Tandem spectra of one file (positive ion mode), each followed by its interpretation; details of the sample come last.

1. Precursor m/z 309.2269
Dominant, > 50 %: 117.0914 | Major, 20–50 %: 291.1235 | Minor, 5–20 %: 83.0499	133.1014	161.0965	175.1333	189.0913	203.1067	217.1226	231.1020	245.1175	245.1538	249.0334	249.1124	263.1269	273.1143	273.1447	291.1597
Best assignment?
Peaks explained: 175.1333 C9H19O3+, 117.0914 C6H13O2+, 83.0499 C5H7O+. Likely formula C15H32O6 ([M+H]+, ion C15H33O6+). RT = 3.7 min

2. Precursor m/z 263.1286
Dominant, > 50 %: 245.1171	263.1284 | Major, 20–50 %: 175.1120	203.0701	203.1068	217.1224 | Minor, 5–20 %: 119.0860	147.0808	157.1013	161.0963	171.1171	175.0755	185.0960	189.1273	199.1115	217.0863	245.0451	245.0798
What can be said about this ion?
Assigned ions: 245.1171 C15H17O3+, 217.1224 C14H17O2+, 203.1068 C13H15O2+. The ion is C15H19O4+. RT = 3.7 min

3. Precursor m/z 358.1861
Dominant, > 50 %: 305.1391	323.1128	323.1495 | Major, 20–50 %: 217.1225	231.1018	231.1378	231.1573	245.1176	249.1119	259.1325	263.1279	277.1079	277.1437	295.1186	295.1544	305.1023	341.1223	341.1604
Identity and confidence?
Assigned ions: 323.1495 C17H23O6+, 305.1391 C17H21O5+, 295.1186 C15H19O6+, 277.1437 C16H21O4+, 277.1079 C15H17O5+, 263.1279 C15H19O4+. Likely formula C17H24O7 ([M+NH4]+, ion C17H28NO7+). RT = 3.6 min.
Possible structures for C17H24O7 [M+NH4]+ (probability): COC(=O)CC1C(=O)OC2OC3(C)CCC4C(C)CCC1C24OO3 (14%); not listed (86%)

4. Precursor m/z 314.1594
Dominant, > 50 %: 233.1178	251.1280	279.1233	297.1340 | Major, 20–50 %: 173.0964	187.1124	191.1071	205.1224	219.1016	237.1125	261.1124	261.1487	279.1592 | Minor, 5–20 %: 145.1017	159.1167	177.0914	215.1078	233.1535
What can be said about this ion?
Main product ions: 297.1340 C15H21O6+, 279.1233 C15H19O5+, 233.1178 C14H17O3+. Likely formula C15H20O6 ([M+NH4]+, ion C15H24NO6+). RT = 3.7 min

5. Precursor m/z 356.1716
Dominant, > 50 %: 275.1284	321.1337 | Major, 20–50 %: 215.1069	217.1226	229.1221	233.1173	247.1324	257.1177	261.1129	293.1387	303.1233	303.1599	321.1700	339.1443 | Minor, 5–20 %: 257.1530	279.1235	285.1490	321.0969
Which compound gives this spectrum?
Fragment formulas: 339.1443 C17H23O7+, 321.1337 C17H21O6+, 303.1233 C17H19O5+, 275.1284 C16H19O4+. Likely formula C17H22O7 ([M+NH4]+, ion C17H26NO7+). RT = 3.6 min

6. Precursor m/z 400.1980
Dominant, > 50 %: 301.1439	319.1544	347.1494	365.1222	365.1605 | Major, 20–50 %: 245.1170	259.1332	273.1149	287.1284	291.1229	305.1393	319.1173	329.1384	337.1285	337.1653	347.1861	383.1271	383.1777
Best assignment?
Assigned ions: 365.1605 C19H25O7+, 347.1494 C19H23O6+, 337.1285 C17H21O7+, 319.1544 C18H23O5+, 319.1173 C17H19O6+, 301.1439 C18H21O4+. Likely formula C19H26O8 ([M+NH4]+, ion C19H30NO8+). RT = 3.6 min

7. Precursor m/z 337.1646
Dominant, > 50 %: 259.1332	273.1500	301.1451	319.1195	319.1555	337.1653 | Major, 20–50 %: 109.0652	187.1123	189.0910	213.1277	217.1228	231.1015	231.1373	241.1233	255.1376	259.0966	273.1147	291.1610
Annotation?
Fragments: 319.1555 C18H23O5+, 273.1500 C17H21O3+. The ion is C18H25O6+. RT = 3.7 min

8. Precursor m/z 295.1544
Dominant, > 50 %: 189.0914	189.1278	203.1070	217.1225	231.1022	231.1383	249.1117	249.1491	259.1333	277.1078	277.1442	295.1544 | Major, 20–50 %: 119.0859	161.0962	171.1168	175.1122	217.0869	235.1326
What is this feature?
Assigned ions: 277.1442 C16H21O4+, 259.1333 C16H19O3+, 231.1383 C15H19O2+, 231.1022 C14H15O3+, 217.1225 C14H17O2+, 203.1070 C13H15O2+. The ion is C16H23O5+. RT = 3.8 min

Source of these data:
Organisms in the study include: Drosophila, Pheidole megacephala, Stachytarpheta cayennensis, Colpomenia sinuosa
MS platform: Q Exactive
Extract: methanol (100%)
Material: seawater dissolved organic matter
Latitude and longitude as deposited: 21.62 N, 158.01 W
Method: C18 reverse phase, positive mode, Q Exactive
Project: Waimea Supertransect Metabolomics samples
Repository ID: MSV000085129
